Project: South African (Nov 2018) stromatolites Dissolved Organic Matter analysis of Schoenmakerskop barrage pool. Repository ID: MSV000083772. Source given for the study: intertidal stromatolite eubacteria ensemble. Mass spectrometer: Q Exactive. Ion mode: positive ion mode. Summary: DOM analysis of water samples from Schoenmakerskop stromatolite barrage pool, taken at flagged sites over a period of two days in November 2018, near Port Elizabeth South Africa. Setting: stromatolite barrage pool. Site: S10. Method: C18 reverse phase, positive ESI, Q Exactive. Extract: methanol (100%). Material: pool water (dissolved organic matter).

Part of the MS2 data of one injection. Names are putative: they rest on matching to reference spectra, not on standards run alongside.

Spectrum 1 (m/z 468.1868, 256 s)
1) 281.117  2
2) 299.128  3
3) 313.144  2
4) 323.128  3
5) 327.122  3
6) 341.139  5 C20H21O5+
7) 343.083  3
8) 345.134  2
9) 351.125  2
10) 369.132  6 C21H21O6+ (loss of CH9NO4)
11) 387.144  18 C21H23O7+ (loss of CH7NO3)
12) 397.127  4
13) 405.159  3
14) 415.137  13
15) 433.149  100 C22H25O9+ (loss of H2O + NH3)
16) 450.172  3
17) 451.164  4
18) 468.191  15 precursor
Result: Ion C22H30NO10+, likely [M+NH4]+ of C22H26O10; structure open.

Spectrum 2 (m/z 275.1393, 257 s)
1) 83.049  2 C5H7O+
2) 100.076  4 C5H10NO+
3) 115.075  2 C6H11O2+
4) 120.044  35 C7H6NO+
5) 147.055  15 C8H7N2O+
6) 205.098  4 C11H13N2O2+ (loss of C4H6O)
7) 212.107  2 C14H14NO+ (loss of CH5NO2)
8) 213.103  5 C13H13N2O+ (loss of C2H6O2)
9) 228.089  3
10) 229.097  5 C13H13N2O2+ (loss of C2H6O)
11) 229.136  3
12) 231.113  12 C13H15N2O2+ (loss of C2H4O)
13) 231.148  2
14) 242.105  6 C14H14N2O2+•
15) 243.113  4 C14H15N2O2+ (loss of CH4O)
16) 257.093  5
17) 257.129  21 C15H17N2O2+ (loss of H2O)
18) 275.140  100 precursor
Result: Composition C15H19N2O3+; not identified further.

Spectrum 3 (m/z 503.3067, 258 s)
1) 86.097  2
2) 87.044  9 C4H7O2+
3) 89.060  100 C4H9O2+ (piece *CCOCCO)
4) 107.070  3 C4H11O3+ (piece *OCCOCCO)
5) 117.091  1 C6H13O2+
6) 130.086  1
7) 131.070  3 C6H11O3+
8) 133.086  57
9) 175.097  1 C8H15O4+
10) 177.112  12 C8H17O4+ (piece *CCOCCOCCOCCO)
11) 221.138  1 C10H21O5+ (piece *CCOCCOCCOCCOCCO)
12) 485.180  2
Result: [M+H]+, C22H46O12, OCCOCCOCCOCCOCCOCCOCCOCCOCCOCCOCCO, undecaethylene glycol [level 2]. Belongs to Organooxygen compounds.

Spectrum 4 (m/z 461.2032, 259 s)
1) 83.049  2 C5H7O+
2) 86.097  5 C5H12N+
3) 95.049  2 C6H7O+
4) 109.065  2 C7H9O+
5) 121.065  2 C8H9O+
6) 229.134  9 C14H17N2O+
7) 238.134  3 C15H16N3+
8) 256.145  2 C15H18N3O+
9) 309.136  2
10) 310.117  2
11) 345.181  28 C19H25N2O4+
12) 373.175  9 C20H25N2O5+ (loss of C2H4N2O2)
13) 418.197  3 C21H28N3O6+ (loss of HNCO)
14) 425.166  2
15) 443.137  2
16) 443.193  22 C22H27N4O6+ (loss of H2O)
17) 444.176  15 C22H26N3O7+ (loss of NH3)
18) 461.201  100 precursor
Result: Ion C22H29N4O7+, likely [M+H]+ of C22H28N4O7; structure open.

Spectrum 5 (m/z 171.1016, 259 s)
1) 83.049  1
2) 83.086  100 C6H11+ (loss of C3H4O3)
3) 107.085  19 C8H11+ (loss of CH2O2 + H2O)
4) 111.080  1
5) 125.096  15 C8H13O+ (loss of CH2O2)
Result: Composition C9H15O3+; not identified further.

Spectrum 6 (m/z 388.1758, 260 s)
1) 87.044  43 C4H7O2+
2) 89.060  4
3) 113.060  3 C6H9O2+
4) 131.070  11 C6H11O3+
5) 175.096  2 C8H15O4+
6) 219.122  5 C10H19O5+
7) 250.123  3 C17H16NO+
8) 268.133  3 C17H18NO2+
9) 278.118  2 C18H16NO2+
10) 292.133  3 C19H18NO2+ (loss of C2H8O4)
11) 296.129  2 C18H18NO3+ (loss of C3H8O3)
12) 307.178  3
13) 310.144  2 C19H20NO3+ (loss of C2H6O3)
14) 328.155  3 C19H22NO4+ (loss of C2H4O2)
15) 338.139  2 C20H20NO4+ (loss of CH6O2)
16) 353.122  2
17) 370.170  4
18) 388.176  100 precursor
Result: Composition C21H26NO6+; not identified further.

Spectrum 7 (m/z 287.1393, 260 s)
1) 106.086  3
2) 183.104  8
3) 186.128  4 C13H16N+
4) 196.112  5 C14H14N+ (loss of C2H5NO3)
5) 198.091  9 C13H12NO+ (loss of C3H7NO2)
6) 198.128  34 C14H16N+ (loss of C2H3NO3)
7) 211.099  7
8) 224.107  27 C15H14NO+ (loss of CH5NO2)
9) 226.089  4
10) 226.123  17 C15H16NO+ (loss of CH3NO2)
11) 241.134  9 C15H17N2O+ (loss of CH2O2)
12) 242.118  20 C15H16NO2+ (loss of CH3NO)
13) 243.149  19 C15H19N2O+ (loss of CO2)
14) 252.102  22 C16H14NO2+ (loss of H2O + NH3)
15) 269.092  3
16) 269.128  12 C16H17N2O2+ (loss of H2O)
17) 270.112  100 C16H16NO3+ (loss of NH3)
18) 287.139  86 precursor
Result: Ion C16H19N2O3+, likely [M+H]+ of C16H18N2O3; structure open.

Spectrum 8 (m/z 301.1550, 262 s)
1) 95.049  4 C6H7O+
2) 97.065  4 C6H9O+
3) 99.044  4 C5H7O2+
4) 109.065  3 C7H9O+
5) 195.103  4
6) 210.128  4 C15H16N+ (loss of C2H5NO3)
7) 235.017  3
8) 238.123  7 C16H16NO+ (loss of CH5NO2)
9) 241.097  5 C14H13N2O2+ (loss of C3H8O)
10) 251.118  19 C16H15N2O+ (loss of CH6O2)
11) 255.114  8
12) 266.117  7
13) 269.128  13 C16H17N2O2+ (loss of CH4O)
14) 283.021  13
15) 283.072  3
16) 283.109  13
17) 283.144  20 C17H19N2O2+ (loss of H2O)
18) 301.155  100 precursor
Result: Composition C17H21N2O3+; not identified further.

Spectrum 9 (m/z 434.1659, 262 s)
1) 86.096  3
2) 93.070  3
3) 95.049  3
4) 107.049  5 C7H7O+
5) 109.065  2
6) 121.065  4
7) 135.080  2
8) 149.060  9 C9H9O2+
9) 151.075  2
10) 159.044  9 C10H7O2+
11) 167.070  2
12) 177.055  100 C10H9O3+
13) 195.065  7 C10H11O4+
14) 237.075  10 C12H13O5+
15) 388.137  2
16) 416.134  3
17) 416.181  6
18) 417.162  2
Result: Ion C18H28NO11+; neutral C18H24O11, RDBE 7; structure open.

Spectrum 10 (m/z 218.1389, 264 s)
1) 95.086  9 C7H11+
2) 97.065  25 C6H9O+
3) 113.096  13 C7H13O+
4) 115.075  6 C6H11O2+
5) 137.096  2
6) 143.070  5 C7H11O3+ (loss of C3H9NO)
7) 148.112  5
8) 155.107  100 C9H15O2+ (loss of CH5NO2)
9) 201.112  13 C10H17O4+ (loss of NH3)
Result: Composition C10H20NO4+; not identified further.

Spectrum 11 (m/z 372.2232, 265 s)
1) 85.065  6 C5H9O+
2) 87.044  18 C4H7O2+
3) 89.060  45 C4H9O2+
4) 95.049  5 C6H7O+
5) 97.065  6 C6H9O+
6) 101.060  13 C5H9O2+
7) 103.075  100 C5H11O2+
8) 119.070  9 C5H11O3+
9) 127.075  11 C7H11O2+
10) 143.070  9 C7H11O3+
11) 147.065  52 C6H11O4+
12) 159.102  17 C8H15O3+
13) 191.128  24 C9H19O4+
14) 203.091  22 C9H15O5+
15) 235.117  21
16) 337.129  10
17) 354.136  5
18) 355.197  22 C15H31O9+ (loss of NH3)
Result: Ion C15H34NO9+, likely [M+NH4]+ of C15H30O9; structure open.

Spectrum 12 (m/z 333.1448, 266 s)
1) 162.091  4 C10H12NO+
2) 217.098  10 C12H13N2O2+
3) 218.105  5 C12H14N2O2+•
4) 255.110  2
5) 257.129  3 C15H17N2O2+ (loss of C2H4O3)
6) 269.121  2
7) 270.099  3
8) 273.121  4
9) 283.108  3 C16H15N2O3+ (loss of CH6O2)
10) 287.138  8 C16H19N2O3+ (loss of CH2O2)
11) 288.122  2 C16H18NO4+ (loss of CH3NO)
12) 289.155  35 C16H21N2O3+ (loss of CO2)
13) 301.119  38 C16H17N2O4+ (loss of CH4O)
14) 301.154  4
15) 315.095  4
16) 315.133  7 C17H19N2O4+ (loss of H2O)
17) 315.171  4
18) 333.146  100 precursor
Result: Best ion formula, uncertain: C17H21N2O5+.
